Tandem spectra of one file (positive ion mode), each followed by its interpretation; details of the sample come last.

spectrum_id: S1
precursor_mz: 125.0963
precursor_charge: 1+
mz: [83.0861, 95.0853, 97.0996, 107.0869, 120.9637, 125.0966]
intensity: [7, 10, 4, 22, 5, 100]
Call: Likely formula C8H12O ([M+H]+, ion C8H13O+). (p = 0.90). Retention time: 2.7 min.
Ranked candidates for C8H12O [M+H]+: 3-methyl-4-methylidenehex-5-en-2-one, C=CC(=C)C(C)C(C)=O: 0.14; 6-methyl-8-oxatricyclo[3.2.1.02,4]octane, CC1CC2OC1C1CC21: 0.06; 3,5,5-trimethyl-2-cyclopenten-1-one, CC1=CC(=O)C(C)(C)C1: 0.05; something else: 0.75
Annotated peaks: 125.0966: C8H13O+ (precursor); 107.0869: C8H11+ (loss of H2O); 97.0996: C7H13+ (loss of CO); 95.0853: C7H11+ (loss of CH2O); 83.0861: C6H11+ (loss of C2H2O)

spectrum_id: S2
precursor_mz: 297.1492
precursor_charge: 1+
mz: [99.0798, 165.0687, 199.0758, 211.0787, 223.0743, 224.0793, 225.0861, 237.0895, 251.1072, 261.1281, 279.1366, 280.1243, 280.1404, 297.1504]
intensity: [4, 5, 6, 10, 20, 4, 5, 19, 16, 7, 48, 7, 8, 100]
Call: Likely formula C19H20O3 ([M+H]+, ion C19H21O3+). (p = 0.93). Retention time: 3.3 min.
Annotated peaks: 297.1504: C19H21O3+ (precursor); 279.1366: C19H19O2+ (loss of H2O); 261.1281: C19H17O+ (loss of 2 H2O); 251.1072: C17H15O2+ (loss of C2H6O); 237.0895: C16H13O2+ (loss of C3H8O); 223.0743: C15H11O2+ (loss of C4H10O); 199.0758: C13H11O2+ (loss of C6H10O); 165.0687: C13H9+; 99.0798: C6H11O+

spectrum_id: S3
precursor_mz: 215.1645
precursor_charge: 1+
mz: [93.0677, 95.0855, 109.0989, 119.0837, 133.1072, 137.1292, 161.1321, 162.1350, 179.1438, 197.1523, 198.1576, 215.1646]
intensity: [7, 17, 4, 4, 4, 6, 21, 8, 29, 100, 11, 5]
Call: Likely formula C12H22O3 ([M+H]+, ion C12H23O3+). (p = 0.94). Retention time: 5.2 min.
Annotated peaks: 215.1646: C12H23O3+ (precursor); 197.1523: C12H21O2+ (loss of H2O); 179.1438: C12H19O+ (loss of 2 H2O); 161.1321: C12H17+ (loss of 3 H2O); 95.0855: C7H11+

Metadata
Organism: Homo sapiens
MS platform: maXis
Sample: material: skin swab; method: reverse phase C18, positive ESI, maXis II; extract: 80% methanol; treatment: decomposition of donor body outdoors; clinical group: deceased
Dataset: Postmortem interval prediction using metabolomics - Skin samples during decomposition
